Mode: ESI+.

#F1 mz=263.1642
157.1013:189[C12H13+] 159.0807:151[C11H11O+] 163.1119:168[C11H15O+] 171.1169:189[C13H15+] 175.1118:573[C12H15O+] 185.1325:191[C14H17+] 187.1118:497[C13H15O+] 189.1275:223[C13H17O+] 199.1118:193[C14H15O+] 201.1273:164[C14H17O+] 203.1071:152[C13H15O2+] 203.1432:996[C14H19O+] 205.1224:215[C13H17O2+] 217.1226:999[C14H17O2+] 227.1431:283[C16H19O+] 235.1329:319[C14H19O3+] 245.1538:710[C16H21O2+] 263.1640:800[C16H23O3+ precursor]
Identity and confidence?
Composition C16H23O3+; not identified further. It comes off at 6.9 min.

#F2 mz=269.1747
95.0856:340[C7H11+] 101.0598:594[C5H9O2+] 105.0699:371[C8H9+] 107.0856:739[C8H11+] 111.0805:275[C7H11O+] 121.1013:296[C9H13+] 123.1169:425[C9H15+] 129.0547:286[C6H9O3+] 133.1012:368[C10H13+] 147.1169:380[C11H15+] 159.1170:305[C12H15+] 173.1326:531[C13H17+] 197.1325:467[C15H17+] 201.1640:291 215.1432:502[C15H19O+] 223.1329:519[C13H19O3+] 233.1538:999[C15H21O2+] 251.1663:829
Which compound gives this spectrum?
Composition C15H25O4+; not identified further. It comes off at 7.1 min.

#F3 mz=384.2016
83.0493:56[C5H7O+] 95.0492:100[C6H7O+] 101.0598:76[C5H9O2+] 109.0647:43[C7H9O+] 113.0598:106[C6H9O2+] 119.0493:999[C8H7O+] 131.0703:84[C6H11O3+] 137.0598:46[C8H9O2+] 165.0914:41[C10H13O2+] 249.1122:99[C14H17O4+] 267.1229:270[C14H19O5+] 320.1842:48 331.1541:41[C19H23O5+] 331.1910:56 349.1649:131[C19H25O6+] 349.2027:60
What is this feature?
C19H30NO7+; most likely C19H26O7 as [M+NH4]+. No structure assigned. It comes off at 7.2 min.

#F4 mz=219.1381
105.0699:217[C8H9+] 119.0855:198[C9H11+] 121.1012:239[C9H13+] 131.0856:189[C10H11+] 133.1012:140[C10H13+] 145.1013:165[C11H13+] 157.1014:299[C12H13+] 159.0807:193[C11H11O+] 159.1170:999[C12H15+] 161.0963:230[C11H13O+] 161.1324:133[C12H17+] 173.0962:128[C12H13O+] 173.1326:223[C13H17+] 177.0911:295[C11H13O2+] 183.1169:199[C14H15+] 201.0911:209 201.1275:231[C14H17O+] 219.1381:839[C14H19O2+ precursor]
What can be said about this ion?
Composition C14H19O2+; not identified further. It comes off at 7.1 min.

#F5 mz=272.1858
81.0701:58[C6H9+] 83.0493:68[C5H7O+] 95.0492:61[C6H7O+] 111.0441:999[C6H7O2+] 119.0856:85[C9H11+] 121.1012:208[C9H13+] 129.0546:67[C6H9O3+] 133.1012:46[C10H13+] 157.1013:49[C12H13+] 159.1170:139[C12H15+] 161.0962:46[C11H13O+] 167.1068:77[C10H15O2+] 177.1273:43[C12H17O+] 179.1067:59[C11H15O2+] 183.1169:61[C14H15+] 201.1274:81[C14H17O+] 219.1382:284[C14H19O2+] 237.1487:223[C14H21O3+]
Annotation?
Composition C14H26NO4+; not identified further. It comes off at 7.1 min.

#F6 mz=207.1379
93.0699:103[C7H9+] 95.0492:80[C6H7O+] 97.0649:146[C6H9O+] 99.0442:86[C5H7O2+] 105.0700:97[C8H9+] 107.0856:100[C8H11+] 109.0649:566[C7H9O+] 119.0856:123[C9H11+] 121.1013:170[C9H13+] 131.0857:145[C10H11+] 147.1169:649[C11H15+] 149.0962:999[C10H13O+] 151.0755:356[C9H11O2+] 161.0962:113[C11H13O+] 161.1327:96[C12H17+] 165.1273:146[C11H17O+] 189.1275:711[C13H17O+] 207.1381:356[C13H19O2+ precursor]
Identity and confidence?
Composition C13H19O2+; not identified further. It comes off at 7.0 min.

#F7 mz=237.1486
81.0701:206[C6H9+] 83.0493:186[C5H7O+] 95.0856:174[C7H11+] 107.0856:243[C8H11+] 111.0441:999[C6H7O2+] 119.0855:248[C9H11+] 121.1012:376[C9H13+] 123.0805:186[C8H11O+] 133.1013:163[C10H13+] 135.1169:223[C10H15+] 159.1170:354[C12H15+] 161.1329:176[C12H17+] 165.1275:405 177.1275:164[C12H17O+] 179.1069:180[C11H15O2+] 219.1386:312[C14H19O2+] 219.1744:312 237.1482:305[C14H21O3+ precursor]
What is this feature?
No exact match. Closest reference: Walleminone, C=C1CC(O)C(O)C(C)C(=O)CC2C1CC2(C)C ([M+H-H2O]+ 235.1693), shifted by +1.9793 (+O -CH2). Ion formula C14H21O3+. The link is tentative. May be an in-source fragment of F5. It comes off at 7.1 min.

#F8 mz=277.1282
105.0182:76[C3H5O4+] 129.0181:110[C5H5O4+] 133.0495:185[C5H9O4+] 157.0495:999[C7H9O4+] 203.0912:40[C9H15O5+]
What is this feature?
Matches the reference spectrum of Triethyl citrate. Formula C12H20O7, ion [M+H]+, structure CCOC(=O)CC(O)(CC(=O)OCC)C(=O)OCC. It comes off at 7.0 min.

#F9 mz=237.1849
95.0856:473[C7H11+] 105.0699:483[C8H9+] 107.0856:697[C8H11+] 111.0441:751[C6H7O2+] 119.0856:546[C9H11+] 121.1012:692[C9H13+] 133.1012:517[C10H13+] 135.1168:556[C10H15+] 137.0961:498[C9H13O+] 145.1012:494 149.0962:417[C10H13O+] 159.1169:961[C12H15+] 161.1325:999[C12H17+] 177.1275:516[C12H17O+] 179.1067:891[C11H15O2+] 201.1638:691[C15H21+] 219.1382:681 219.1738:424[C15H23O+]
Annotation?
Composition C15H25O2+; not identified further. It comes off at 7.0 min.

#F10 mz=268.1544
87.0442:50[C4H7O2+] 136.1121:42[C9H14N+] 164.1071:999[C10H14NO+] 178.1227:273[C11H16NO+] 206.1176:75[C12H16NO2+] 240.1595:41[C13H22NO3+] 250.1439:344[C14H20NO3+]
Annotation?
Composition C14H22NO4+; not identified further. It comes off at 7.0 min.

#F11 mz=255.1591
81.0701:58[C6H9+] 83.0493:95[C5H7O+] 109.1013:48[C8H13+] 111.0441:999[C6H7O2+] 119.0856:94[C9H11+] 121.1012:182[C9H13+] 129.0546:47[C6H9O3+] 133.1012:54[C10H13+] 157.1013:47[C12H13+] 159.1169:135[C12H15+] 161.0962:43[C11H13O+] 179.1067:56[C11H15O2+] 183.1169:51[C14H15+] 201.1275:54[C14H17O+] 219.1382:154[C14H19O2+] 237.1488:53[C14H21O3+]
Identity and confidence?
Composition C14H23O4+; not identified further. It comes off at 7.1 min.

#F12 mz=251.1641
99.0441:440[C5H7O2+] 105.0700:195[C8H9+] 107.0856:271[C8H11+] 109.1013:374[C8H13+] 121.1013:147[C9H13+] 123.0805:144[C8H11O+] 131.0856:215[C10H11+] 133.1012:382[C10H13+] 145.1012:178[C11H13+] 147.1169:210[C11H15+] 157.1012:145[C12H13+] 173.1326:390[C13H17+] 175.1118:306[C12H15O+] 189.1274:201[C13H17O+] 191.1431:416[C13H19O+] 215.1433:185[C15H19O+] 233.1538:999[C15H21O2+] 251.1647:477[C15H23O3+ precursor]
What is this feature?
Composition C15H23O3+; not identified further. It comes off at 7.2 min.

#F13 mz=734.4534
81.0701:76[C6H9+] 87.0442:122[C4H7O2+] 89.0598:616[C4H9O2+] 99.0441:999[C5H7O2+] 99.0805:124[C6H11O+] 117.0548:59[C5H9O3+] 133.0860:477[C6H13O3+] 143.1070:68[C8H15O2+] 177.1123:126[C8H17O4+] 187.1327:52[C10H19O3+] 215.1279:138[C11H19O4+]
What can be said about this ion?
C33H68NO16+; most likely C33H64O16 as [M+NH4]+. No structure assigned. It comes off at 7.1 min.

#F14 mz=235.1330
95.0856:442[C7H11+] 107.0856:566[C8H11+] 109.0649:494[C7H9O+] 119.0856:521[C9H11+] 121.1012:400[C9H13+] 123.0441:999[C7H7O2+] 133.1013:483[C10H13+] 147.1169:430[C11H15+] 157.1013:371[C12H13+] 159.1170:493[C12H15+] 161.0963:358[C11H13O+] 175.1119:572[C12H15O+] 175.1481:668 177.1276:362[C12H17O+] 189.1275:412[C13H17O+] 217.1231:501[C14H17O2+] 217.1587:874 235.1326:856[C14H19O3+ precursor]
What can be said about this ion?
Composition C14H19O3+; not identified further. It comes off at 6.9 min.

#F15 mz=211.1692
95.0856:158[C7H11+] 105.0336:377 107.0856:661[C8H11+] 109.1013:156[C8H13+] 119.0856:187 121.1012:160[C9H13+] 123.0805:201[C8H11O+] 123.1169:257[C9H15+] 133.1013:172[C10H13+] 147.1169:319[C11H15+] 149.0598:649 151.1118:999[C10H15O+] 165.1275:131[C11H17O+] 175.1119:202 175.1482:148[C13H19+] 193.1224:326 193.1587:352[C13H21O+] 211.1690:373[C13H23O2+ precursor]
What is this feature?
C13H23O2+; most likely C13H22O2 as [M+H]+. No structure assigned. It comes off at 7.1 min.

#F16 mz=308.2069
97.1012:71[C7H13+] 99.0441:43[C5H7O2+] 103.0754:92[C5H11O2+] 125.0962:88[C8H13O+] 189.1122:45[C9H17O4+] 197.1173:197[C11H17O3+] 199.1329:106[C11H19O3+] 215.1280:999[C11H19O4+] 229.1436:83[C12H21O4+] 273.1699:285[C14H25O5+] 291.1810:86[C14H27O6+]
Best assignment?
C14H30NO6+; most likely C14H26O6 as [M+NH4]+. No structure assigned. It comes off at 7.1 min.
Ranked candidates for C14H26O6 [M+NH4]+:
COCCOCCOC(=O)CCCCCCCC(=O)O (in silico) 0.13
not listed 0.87

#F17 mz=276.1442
87.0442:306[C4H7O2+] 93.0700:42[C7H9+] 95.0857:88[C7H11+] 99.0443:51[C5H7O2+] 115.0755:41[C6H11O2+] 155.0704:999[C8H11O3+] 173.0810:210[C8H13O4+] 241.1062:95 241.1447:49 259.1174:580[C12H19O6+] 259.1584:52 276.1416:125[C12H22NO6+ precursor]
Best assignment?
C12H22NO6+; most likely C12H18O6 as [M+NH4]+. No structure assigned. It comes off at 7.0 min.

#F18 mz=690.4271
81.0701:90[C6H9+] 87.0442:139[C4H7O2+] 89.0598:819[C4H9O2+] 99.0441:999[C5H7O2+] 99.0805:172[C6H11O+] 117.0549:55[C5H9O3+] 125.0961:45[C8H13O+] 131.0702:44[C6H11O3+] 133.0860:693[C6H13O3+] 143.1068:98[C8H15O2+] 177.1124:144[C8H17O4+] 187.1330:68[C10H19O3+] 215.1280:537[C11H19O4+] 259.1545:103[C13H23O5+] 303.1800:74[C15H27O6+] 347.2065:43[C17H31O7+] 391.2336:42 673.4043:48
What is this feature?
C31H64NO15+; most likely C31H60O15 as [M+NH4]+. No structure assigned. It comes off at 7.0 min.
Ranked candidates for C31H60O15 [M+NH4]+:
C#CCOCCOCCOCCOCCOCCOCCOCCOCCOCCOCCOCCOCCOCCOCCO 0.19
C=CC(=O)OCCOCCOCCOCCOCCOCCOCCOCCOCCOCCOCCOCCOCCOCC 0.06
not listed 0.75

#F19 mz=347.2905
98.0965:110[C6H12N+] 116.1071:49[C6H14NO+] 156.1385:191[C9H18NO+] 174.1490:999[C9H20NO2+] 214.1803:400[C12H24NO2+] 347.2907:207[C18H39N2O4+ precursor]
What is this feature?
Composition C18H39N2O4+; not identified further. It comes off at 7.0 min.

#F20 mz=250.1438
80.0497:40[C5H6N+] 87.0442:71[C4H7O2+] 120.0809:104[C8H10N+] 136.1121:78[C9H14N+] 146.0964:139[C10H12N+] 162.1276:91[C11H16N+] 164.1072:999[C10H14NO+] 188.1069:56[C12H14NO+] 190.1217:116 206.1175:78[C12H16NO2+] 208.1330:120[C12H18NO2+] 250.1427:877[C14H20NO3+ precursor]
What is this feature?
Composition C14H20NO3+; not identified further. It comes off at 7.1 min.

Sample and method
Source given for the study: environmental samples
Acquired on: Q Exactive
Study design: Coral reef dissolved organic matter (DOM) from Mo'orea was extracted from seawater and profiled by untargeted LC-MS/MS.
Material: seawater DOM (PPL extract)
Method: Q Exactive LC-MS/MS, PPL extract
Setting: coral reef, Mo'orea
Study: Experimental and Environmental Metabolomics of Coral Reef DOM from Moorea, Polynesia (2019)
